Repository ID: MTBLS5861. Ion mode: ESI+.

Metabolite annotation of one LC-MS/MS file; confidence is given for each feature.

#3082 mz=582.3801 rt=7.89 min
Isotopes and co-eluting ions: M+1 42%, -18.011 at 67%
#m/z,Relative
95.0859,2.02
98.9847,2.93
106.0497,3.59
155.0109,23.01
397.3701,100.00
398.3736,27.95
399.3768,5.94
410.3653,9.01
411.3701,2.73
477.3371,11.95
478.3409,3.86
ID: The ion is C28H57NO9P+. Class: Glycerophospholipids. Confidence 0.99.
Assigned peaks: 155.0109: C3H8O5P+; 397.3701: C25H49O3+; 410.3653: C25H48NO3+; 477.3371: C25H50O6P+

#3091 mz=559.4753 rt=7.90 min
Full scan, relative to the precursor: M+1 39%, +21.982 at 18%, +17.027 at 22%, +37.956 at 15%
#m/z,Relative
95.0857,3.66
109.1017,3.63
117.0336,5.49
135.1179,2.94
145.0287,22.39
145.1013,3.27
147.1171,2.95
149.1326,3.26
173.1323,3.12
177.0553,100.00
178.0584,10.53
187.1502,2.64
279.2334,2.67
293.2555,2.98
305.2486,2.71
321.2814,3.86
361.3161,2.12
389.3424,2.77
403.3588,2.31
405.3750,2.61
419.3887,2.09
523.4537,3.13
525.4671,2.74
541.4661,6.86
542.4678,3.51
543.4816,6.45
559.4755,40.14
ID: The ion is C36H63O4+. Class: Cinnamic acids and derivatives. Confidence 0.99.
Assigned peaks: 117.0336: C8H5O+; 145.0287: C9H5O2+; 177.0553: C10H9O3+; 541.4661: C36H61O3+ (H2O lost); 559.4755: C36H63O4+ precursor

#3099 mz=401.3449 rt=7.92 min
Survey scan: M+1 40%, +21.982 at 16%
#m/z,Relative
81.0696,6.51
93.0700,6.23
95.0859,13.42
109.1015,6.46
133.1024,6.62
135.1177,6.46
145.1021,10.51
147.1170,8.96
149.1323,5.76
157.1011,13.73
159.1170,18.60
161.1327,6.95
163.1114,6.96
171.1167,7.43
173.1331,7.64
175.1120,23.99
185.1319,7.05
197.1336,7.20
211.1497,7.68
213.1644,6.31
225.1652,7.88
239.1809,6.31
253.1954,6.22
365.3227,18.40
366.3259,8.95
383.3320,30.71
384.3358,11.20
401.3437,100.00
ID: C27H45O2+; most likely C27H44O2 as [M+H]+. No structure assigned. Class: Steroids and steroid derivatives. Confidence 0.94.
Assigned peaks: 81.0696: C6H9+; 93.0700: C7H9+; 95.0859: C7H11+; 109.1015: C8H13+; 133.1024: C10H13+; 135.1177: C10H15+; 145.1021: C11H13+; 147.1170: C11H15+; 149.1323: C11H17+; 157.1011: C12H13+; 159.1170: C12H15+; 161.1327: C12H17+; 163.1114: C11H15O+; 171.1167: C13H15+; 173.1331: C13H17+; 175.1120: C12H15O+; 185.1319: C14H17+; 197.1336: C15H17+; 211.1497: C16H19+; 213.1644: C16H21+; 365.3227: C27H41+ (2 H2O lost); 383.3320: C27H43O+ (H2O lost); 401.3437: C27H45O2+ precursor
Candidates for C27H44O2 [M+H]+, with the chance of each: 7-Oxocholesterol, CC(C)CCCC(C)C1CCC2C3C(=O)C=C4CC(O)CCC4(C)C3CCC12C: 30%; CC(C)CCCC(C)C1CCC2C3C(C=O)=C4CC(O)CCC4(C)C3CCC12C: 5%; alfacalcidol, C=C1C(=CC=C2CCCC3(C)C2CCC3C(C)CCCC(C)C)CC(O)CC1O: 5%; none of these: 60%

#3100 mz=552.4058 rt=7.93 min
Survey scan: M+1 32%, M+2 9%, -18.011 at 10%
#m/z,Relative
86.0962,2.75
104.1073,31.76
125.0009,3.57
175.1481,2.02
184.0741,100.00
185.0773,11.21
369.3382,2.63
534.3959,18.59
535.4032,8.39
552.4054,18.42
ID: [M+H]+ of LPC 20:0, C28H58NO7P (rule-based lipid annotation).
Assigned peaks: 104.1073: C5H14NO+; 184.0741: C5H15NO4P+; 534.3959: C28H57NO6P+ (H2O lost); 552.4054: C28H59NO7P+ precursor

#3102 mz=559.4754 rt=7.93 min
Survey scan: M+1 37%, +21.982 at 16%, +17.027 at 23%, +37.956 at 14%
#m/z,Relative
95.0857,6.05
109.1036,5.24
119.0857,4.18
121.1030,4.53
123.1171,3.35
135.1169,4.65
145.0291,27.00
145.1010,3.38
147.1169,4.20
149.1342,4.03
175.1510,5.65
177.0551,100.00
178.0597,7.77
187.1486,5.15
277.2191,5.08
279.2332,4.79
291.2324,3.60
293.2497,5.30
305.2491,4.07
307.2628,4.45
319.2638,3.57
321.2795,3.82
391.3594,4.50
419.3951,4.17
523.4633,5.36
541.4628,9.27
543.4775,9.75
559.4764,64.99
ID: The ion is C36H63O4+. Class: Cinnamic acids and derivatives. Confidence 0.99.
Assigned peaks: 95.0857: C7H11+; 119.0857: C9H11+; 135.1169: C10H15+; 145.0291: C9H5O2+; 147.1169: C11H15+; 177.0551: C10H9O3+; 187.1486: C14H19+; 279.2332: C18H31O2+; 293.2497: C19H33O2+; 305.2491: C20H33O2+; 307.2628: C20H35O2+; 391.3594: C26H47O2+; 541.4628: C36H61O3+ (H2O lost); 559.4764: C36H63O4+ precursor

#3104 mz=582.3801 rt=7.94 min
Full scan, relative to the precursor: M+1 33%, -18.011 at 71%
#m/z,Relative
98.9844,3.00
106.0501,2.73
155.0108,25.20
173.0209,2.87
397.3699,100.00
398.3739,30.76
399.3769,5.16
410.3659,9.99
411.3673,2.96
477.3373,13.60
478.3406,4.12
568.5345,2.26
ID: The ion is C28H57NO9P+. Class: Glycerophospholipids. Confidence 0.99.
Assigned peaks: 155.0108: C3H8O5P+; 397.3699: C25H49O3+; 410.3659: C25H48NO3+; 477.3373: C25H50O6P+

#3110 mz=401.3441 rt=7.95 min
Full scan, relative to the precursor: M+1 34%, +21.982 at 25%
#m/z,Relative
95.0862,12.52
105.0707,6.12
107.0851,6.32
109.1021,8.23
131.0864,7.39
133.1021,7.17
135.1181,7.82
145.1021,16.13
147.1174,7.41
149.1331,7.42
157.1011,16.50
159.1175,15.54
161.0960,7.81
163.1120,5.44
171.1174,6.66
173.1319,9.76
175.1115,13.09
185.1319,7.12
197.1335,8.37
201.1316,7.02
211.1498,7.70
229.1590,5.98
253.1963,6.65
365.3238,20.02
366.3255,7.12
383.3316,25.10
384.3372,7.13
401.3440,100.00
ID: C27H45O2+; most likely C27H44O2 as [M+H]+. No structure assigned. Confidence 0.98.
Assigned peaks: 95.0862: C7H11+; 105.0707: C8H9+; 107.0851: C8H11+; 109.1021: C8H13+; 131.0864: C10H11+; 133.1021: C10H13+; 135.1181: C10H15+; 145.1021: C11H13+; 147.1174: C11H15+; 149.1331: C11H17+; 157.1011: C12H13+; 159.1175: C12H15+; 161.0960: C11H13O+; 163.1120: C11H15O+; 171.1174: C13H15+; 175.1115: C12H15O+; 185.1319: C14H17+; 197.1335: C15H17+; 211.1498: C16H19+; 229.1590: C16H21O+; 365.3238: C27H41+ (2 H2O lost); 383.3316: C27H43O+ (H2O lost); 401.3440: C27H45O2+ precursor
Candidates for C27H44O2 [M+H]+, with the chance of each: 7-Oxocholesterol, CC(C)CCCC(C)C1CCC2C3C(=O)C=C4CC(O)CCC4(C)C3CCC12C: 19%; CC(C)CCCC(C)C1CCC2C3CC=C4CC(O)CC(=O)C4(C)C3CCC12C: 7%; CC(C)CCCC(C)C1C(=O)CC2C3CC=C4CC(O)CCC4(C)C3CCC21C: 5%; alfacalcidol, C=C1C(=CC=C2CCCC3(C)C2CCC3C(C)CCCC(C)C)CC(O)CC1O: 4%; CC(C)CCCC(C)C1C2OC2C2C3CC=C4CC(O)CCC4(C)C3CCC12C: 4%; none of these: 61%

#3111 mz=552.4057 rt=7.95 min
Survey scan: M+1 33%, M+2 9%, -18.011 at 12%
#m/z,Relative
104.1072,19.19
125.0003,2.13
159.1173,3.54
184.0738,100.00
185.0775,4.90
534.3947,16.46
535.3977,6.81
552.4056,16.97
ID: Lipid: LPC 20:0 (C28H58NO7P, [M+H]+).
Assigned peaks: 104.1072: C5H14NO+; 184.0738: C5H15NO4P+; 534.3947: C28H57NO6P+ (H2O lost); 552.4056: C28H59NO7P+ precursor

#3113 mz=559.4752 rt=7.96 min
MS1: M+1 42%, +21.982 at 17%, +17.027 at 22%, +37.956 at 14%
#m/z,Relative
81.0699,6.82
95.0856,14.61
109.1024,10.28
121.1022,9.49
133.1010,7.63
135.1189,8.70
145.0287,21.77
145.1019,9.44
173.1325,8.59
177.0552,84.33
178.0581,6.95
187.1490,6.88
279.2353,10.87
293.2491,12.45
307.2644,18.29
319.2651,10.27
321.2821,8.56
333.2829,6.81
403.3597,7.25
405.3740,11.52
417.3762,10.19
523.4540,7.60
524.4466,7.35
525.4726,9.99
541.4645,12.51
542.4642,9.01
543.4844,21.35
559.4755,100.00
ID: The ion is C36H63O4+. Class: Cinnamic acids and derivatives. Confidence 0.99.
Assigned peaks: 81.0699: C6H9+; 95.0856: C7H11+; 109.1024: C8H13+; 121.1022: C9H13+; 133.1010: C10H13+; 145.0287: C9H5O2+; 145.1019: C11H13+; 173.1325: C13H17+; 177.0552: C10H9O3+; 187.1490: C14H19+; 293.2491: C19H33O2+; 307.2644: C20H35O2+; 319.2651: C21H35O2+; 321.2821: C21H37O2+; 403.3597: C27H47O2+; 405.3740: C27H49O2+; 417.3762: C28H49O2+; 523.4540: C36H59O2+ (2 H2O lost); 541.4645: C36H61O3+ (H2O lost); 559.4755: C36H63O4+ precursor

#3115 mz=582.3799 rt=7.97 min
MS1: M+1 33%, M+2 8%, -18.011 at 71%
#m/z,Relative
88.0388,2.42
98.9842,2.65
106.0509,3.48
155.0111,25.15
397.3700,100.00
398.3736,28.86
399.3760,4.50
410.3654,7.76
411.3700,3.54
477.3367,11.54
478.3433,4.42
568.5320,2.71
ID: The ion is C28H57NO9P+. Class: Glycerophospholipids. Confidence 0.99.
Assigned peaks: 155.0111: C3H8O5P+; 397.3700: C25H49O3+; 410.3654: C25H48NO3+; 477.3367: C25H50O6P+

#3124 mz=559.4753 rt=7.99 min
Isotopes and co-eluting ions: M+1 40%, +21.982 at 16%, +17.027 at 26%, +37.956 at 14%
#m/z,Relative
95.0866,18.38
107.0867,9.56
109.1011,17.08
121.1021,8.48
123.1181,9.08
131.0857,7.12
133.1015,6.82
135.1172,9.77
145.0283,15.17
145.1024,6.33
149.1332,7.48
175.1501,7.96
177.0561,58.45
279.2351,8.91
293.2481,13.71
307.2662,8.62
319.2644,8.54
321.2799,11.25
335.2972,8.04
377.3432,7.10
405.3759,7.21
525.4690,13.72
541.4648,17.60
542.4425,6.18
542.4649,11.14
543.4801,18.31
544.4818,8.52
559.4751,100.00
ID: The ion is C36H63O4+. Class: Cinnamic acids and derivatives. Confidence 0.99.
Assigned peaks: 95.0866: C7H11+; 107.0867: C8H11+; 109.1011: C8H13+; 121.1021: C9H13+; 123.1181: C9H15+; 131.0857: C10H11+; 133.1015: C10H13+; 135.1172: C10H15+; 145.0283: C9H5O2+; 145.1024: C11H13+; 149.1332: C11H17+; 177.0561: C10H9O3+; 293.2481: C19H33O2+; 307.2662: C20H35O2+; 319.2644: C21H35O2+; 321.2799: C21H37O2+; 335.2972: C22H39O2+; 377.3432: C25H45O2+; 405.3759: C27H49O2+; 541.4648: C36H61O3+ (H2O lost); 559.4751: C36H63O4+ precursor

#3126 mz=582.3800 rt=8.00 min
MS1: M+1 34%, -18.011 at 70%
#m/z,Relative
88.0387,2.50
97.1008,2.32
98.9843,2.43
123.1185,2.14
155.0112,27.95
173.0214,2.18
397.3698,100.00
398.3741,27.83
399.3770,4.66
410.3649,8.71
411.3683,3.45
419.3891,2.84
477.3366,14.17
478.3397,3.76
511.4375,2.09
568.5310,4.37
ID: The ion is C28H57NO9P+. Class: Glycerophospholipids. Confidence 0.99.
Assigned peaks: 155.0112: C3H8O5P+; 397.3698: C25H49O3+; 410.3649: C25H48NO3+; 477.3366: C25H50O6P+

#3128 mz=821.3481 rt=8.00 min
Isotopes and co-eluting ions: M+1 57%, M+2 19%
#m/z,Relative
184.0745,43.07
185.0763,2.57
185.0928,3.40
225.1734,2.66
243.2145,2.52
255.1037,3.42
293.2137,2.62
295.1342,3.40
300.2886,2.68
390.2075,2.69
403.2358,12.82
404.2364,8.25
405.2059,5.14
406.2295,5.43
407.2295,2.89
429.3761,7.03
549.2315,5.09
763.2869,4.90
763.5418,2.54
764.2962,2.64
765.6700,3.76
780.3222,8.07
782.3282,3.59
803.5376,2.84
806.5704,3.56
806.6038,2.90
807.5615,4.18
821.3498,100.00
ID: No annotation.

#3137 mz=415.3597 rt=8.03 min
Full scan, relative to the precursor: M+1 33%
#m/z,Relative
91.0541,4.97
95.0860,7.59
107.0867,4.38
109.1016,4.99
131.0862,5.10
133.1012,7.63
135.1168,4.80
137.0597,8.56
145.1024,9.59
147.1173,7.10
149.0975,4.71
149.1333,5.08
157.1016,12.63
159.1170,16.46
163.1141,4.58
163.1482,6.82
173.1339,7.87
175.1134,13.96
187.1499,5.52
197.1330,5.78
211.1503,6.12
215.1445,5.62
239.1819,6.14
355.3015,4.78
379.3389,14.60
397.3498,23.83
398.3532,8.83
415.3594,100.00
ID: C28H47O2+; most likely C28H46O2 as [M+H]+. No structure assigned. Class: Steroids and steroid derivatives. Confidence 0.81.
Assigned peaks: 91.0541: C7H7+; 95.0860: C7H11+; 107.0867: C8H11+; 109.1016: C8H13+; 131.0862: C10H11+; 133.1012: C10H13+; 135.1168: C10H15+; 137.0597: C8H9O2+; 145.1024: C11H13+; 147.1173: C11H15+; 149.0975: C10H13O+; 149.1333: C11H17+; 157.1016: C12H13+; 159.1170: C12H15+; 163.1482: C12H19+; 173.1339: C13H17+; 175.1134: C12H15O+; 187.1499: C14H19+; 197.1330: C15H17+; 211.1503: C16H19+; 215.1445: C15H19O+; 355.3015: C25H39O+ (C3H8O lost); 379.3389: C28H43+ (2 H2O lost); 397.3498: C28H45O+ (H2O lost); 415.3594: C28H47O2+ precursor
Candidates for C28H46O2 [M+H]+, with the chance of each: CC(C)C(C)CCC(C)C1CCC2C3C(C=O)=C4CC(O)CCC4(C)C3CCC12C: 17%; 7-Ketocampesterol, CC(C)C(C)CCC(C)C1CCC2C3C(=O)C=C4CC(O)CCC4(C)C3CCC12C: 12%; CCC(CCCC1CCC2C3C(=O)C=C4CC(O)CCC4(C)C3CCC12C)C(C)C: 3%; none of these: 68%

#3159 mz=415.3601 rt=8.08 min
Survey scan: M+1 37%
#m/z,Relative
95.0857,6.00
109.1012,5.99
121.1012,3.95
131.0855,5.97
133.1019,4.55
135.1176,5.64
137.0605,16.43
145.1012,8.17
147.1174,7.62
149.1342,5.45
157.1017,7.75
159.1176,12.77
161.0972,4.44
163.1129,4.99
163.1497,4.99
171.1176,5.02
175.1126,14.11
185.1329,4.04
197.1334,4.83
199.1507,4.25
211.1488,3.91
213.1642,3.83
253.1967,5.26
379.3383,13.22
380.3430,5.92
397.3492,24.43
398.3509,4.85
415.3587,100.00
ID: The ion is C28H47O2+. Class: Steroids and steroid derivatives. Confidence 1.00.
Assigned peaks: 95.0857: C7H11+; 109.1012: C8H13+; 121.1012: C9H13+; 131.0855: C10H11+; 133.1019: C10H13+; 135.1176: C10H15+; 137.0605: C8H9O2+; 145.1012: C11H13+; 147.1174: C11H15+; 157.1017: C12H13+; 159.1176: C12H15+; 161.0972: C11H13O+; 163.1129: C11H15O+; 163.1497: C12H19+; 171.1176: C13H15+; 175.1126: C12H15O+; 185.1329: C14H17+; 197.1334: C15H17+; 211.1488: C16H19+; 213.1642: C16H21+; 379.3383: C28H43+ (2 H2O lost); 397.3492: C28H45O+ (H2O lost); 415.3587: C28H47O2+ precursor

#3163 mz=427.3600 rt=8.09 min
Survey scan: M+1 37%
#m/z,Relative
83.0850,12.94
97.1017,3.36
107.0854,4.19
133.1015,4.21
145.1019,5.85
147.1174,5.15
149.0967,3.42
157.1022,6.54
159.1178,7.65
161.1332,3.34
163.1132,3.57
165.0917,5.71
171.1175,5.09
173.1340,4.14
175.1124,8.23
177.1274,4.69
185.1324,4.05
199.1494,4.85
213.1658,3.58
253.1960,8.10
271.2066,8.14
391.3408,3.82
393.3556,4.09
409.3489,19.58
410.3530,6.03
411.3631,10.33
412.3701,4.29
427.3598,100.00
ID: Ion formula probably C29H47O2+. Class: Steroids and steroid derivatives. Confidence 0.85.
Assigned peaks: 83.0850: C6H11+; 97.1017: C7H13+; 107.0854: C8H11+; 133.1015: C10H13+; 145.1019: C11H13+; 147.1174: C11H15+; 149.0967: C10H13O+; 157.1022: C12H13+; 159.1178: C12H15+; 161.1332: C12H17+; 163.1132: C11H15O+; 165.0917: C10H13O2+; 171.1175: C13H15+; 173.1340: C13H17+; 175.1124: C12H15O+; 177.1274: C12H17O+; 185.1324: C14H17+; 199.1494: C15H19+; 213.1658: C16H21+; 253.1960: C19H25+; 271.2066: C19H27O+; 409.3489: C29H45O+ (H2O lost); 427.3598: C29H47O2+ precursor
Candidates for C29H46O2 [M+H]+, with the chance of each: 6-Hydroxystigmasta-4,22-dien-3-one, CCC(C=CC(C)C1CCC2C3CC(O)C4=CC(=O)CCC4(C)C3CCC12C)C(C)C: 7%; CC(C)=CCCC(C)C1CCC2C3CC=C4C(C)(CCC(O)C45CC5)C3C(O)CC12C: 6%; CC(C)CCCC(C)C1CCC2C3CC=C4C5(CC5)C(=O)CCC4(C)C3C(O)CC12C: 5%; CC(C)CCCC(C)C1C(=O)CC2C3CC=C4C(C)(CCC(O)C45CC5)C3CCC21C: 3%; 7-Oxostigmasterol, CCC(C=CC(C)C1CCC2C3C(=O)C=C4CC(O)CCC4(C)C3CCC12C)C(C)C: 3%; none of these: 76%

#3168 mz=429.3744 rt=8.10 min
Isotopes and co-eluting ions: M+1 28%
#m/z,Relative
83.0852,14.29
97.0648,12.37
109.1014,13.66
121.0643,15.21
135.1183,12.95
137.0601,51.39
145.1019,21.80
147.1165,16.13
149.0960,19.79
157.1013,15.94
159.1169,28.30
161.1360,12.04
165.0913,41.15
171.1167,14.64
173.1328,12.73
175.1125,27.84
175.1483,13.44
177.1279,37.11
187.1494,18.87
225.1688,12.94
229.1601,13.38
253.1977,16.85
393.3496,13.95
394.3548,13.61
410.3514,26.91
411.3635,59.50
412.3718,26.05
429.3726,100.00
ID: The ion is C29H49O2+. Class: Steroids and steroid derivatives. Confidence 1.00.
Assigned peaks: 83.0852: C6H11+; 97.0648: C6H9O+; 109.1014: C8H13+; 121.0643: C8H9O+; 135.1183: C10H15+; 137.0601: C8H9O2+; 145.1019: C11H13+; 147.1165: C11H15+; 149.0960: C10H13O+; 157.1013: C12H13+; 159.1169: C12H15+; 165.0913: C10H13O2+; 171.1167: C13H15+; 173.1328: C13H17+; 175.1125: C12H15O+; 175.1483: C13H19+; 177.1279: C12H17O+; 187.1494: C14H19+; 229.1601: C16H21O+; 411.3635: C29H47O+ (H2O lost); 412.3718: C29H48O+•; 429.3726: C29H49O2+ precursor

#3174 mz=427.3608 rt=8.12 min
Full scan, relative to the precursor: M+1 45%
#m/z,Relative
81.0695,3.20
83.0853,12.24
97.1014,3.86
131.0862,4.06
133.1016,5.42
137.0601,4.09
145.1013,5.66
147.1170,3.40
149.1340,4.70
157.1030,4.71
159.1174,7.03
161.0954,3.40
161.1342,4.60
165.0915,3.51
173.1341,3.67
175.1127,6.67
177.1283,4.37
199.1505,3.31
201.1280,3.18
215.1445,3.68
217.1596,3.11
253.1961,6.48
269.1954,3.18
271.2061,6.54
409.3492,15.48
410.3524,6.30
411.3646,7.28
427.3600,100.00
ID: C29H47O2+; most likely C29H46O2 as [M+H]+. No structure assigned. Confidence 0.72.
Assigned peaks: 81.0695: C6H9+; 83.0853: C6H11+; 97.1014: C7H13+; 131.0862: C10H11+; 133.1016: C10H13+; 137.0601: C8H9O2+; 145.1013: C11H13+; 147.1170: C11H15+; 149.1340: C11H17+; 159.1174: C12H15+; 165.0915: C10H13O2+; 173.1341: C13H17+; 175.1127: C12H15O+; 177.1283: C12H17O+; 201.1280: C14H17O+; 215.1445: C15H19O+; 217.1596: C15H21O+; 253.1961: C19H25+; 271.2061: C19H27O+; 409.3492: C29H45O+ (H2O lost); 427.3600: C29H47O2+ precursor
Candidates for C29H46O2 [M+H]+, with the chance of each: 7-Oxostigmasterol, CCC(C=CC(C)C1CCC2C3C(=O)C=C4CC(O)CCC4(C)C3CCC12C)C(C)C: 21%; 6-Hydroxystigmasta-4,22-dien-3-one, CCC(C=CC(C)C1CCC2C3CC(O)C4=CC(=O)CCC4(C)C3CCC12C)C(C)C: 12%; CCC(C)=C(C)CCC(C)C1CCC2C3C(=O)C=C4CC(O)CCC4(C)C3CCC12C: 4%; none of these: 63%

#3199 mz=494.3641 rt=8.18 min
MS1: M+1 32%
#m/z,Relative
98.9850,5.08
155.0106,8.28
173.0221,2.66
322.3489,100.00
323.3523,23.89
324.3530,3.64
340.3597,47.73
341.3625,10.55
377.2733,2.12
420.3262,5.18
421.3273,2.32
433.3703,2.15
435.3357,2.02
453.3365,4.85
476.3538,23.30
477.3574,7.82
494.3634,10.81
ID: C25H52NO6P, seen as [M+H]+: LPE O-20:1. Compound class: ether lysophosphatidylethanolamine.
Assigned peaks: 155.0106: C3H8O5P+; 322.3489: C22H44N+; 340.3597: C22H46NO+; 420.3262: C22H47NO4P+ (C3H6O2 lost); 476.3538: C25H51NO5P+ (H2O lost); 494.3634: C25H53NO6P+ precursor

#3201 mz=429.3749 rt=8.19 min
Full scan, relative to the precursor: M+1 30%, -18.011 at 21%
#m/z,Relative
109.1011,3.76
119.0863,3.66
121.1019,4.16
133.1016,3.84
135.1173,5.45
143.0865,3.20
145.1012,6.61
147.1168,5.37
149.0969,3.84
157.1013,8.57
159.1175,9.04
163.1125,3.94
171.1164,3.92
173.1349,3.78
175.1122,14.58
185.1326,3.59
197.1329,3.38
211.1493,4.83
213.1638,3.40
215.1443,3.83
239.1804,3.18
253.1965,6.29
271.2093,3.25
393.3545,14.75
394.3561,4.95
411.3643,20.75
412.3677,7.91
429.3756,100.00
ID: The ion is C29H49O2+. Class: Steroids and steroid derivatives. Confidence 1.00.
Assigned peaks: 109.1011: C8H13+; 119.0863: C9H11+; 121.1019: C9H13+; 133.1016: C10H13+; 135.1173: C10H15+; 143.0865: C11H11+; 145.1012: C11H13+; 147.1168: C11H15+; 149.0969: C10H13O+; 157.1013: C12H13+; 159.1175: C12H15+; 163.1125: C11H15O+; 171.1164: C13H15+; 175.1122: C12H15O+; 185.1326: C14H17+; 197.1329: C15H17+; 211.1493: C16H19+; 213.1638: C16H21+; 215.1443: C15H19O+; 393.3545: C29H45+ (2 H2O lost); 411.3643: C29H47O+ (H2O lost); 429.3756: C29H49O2+ precursor
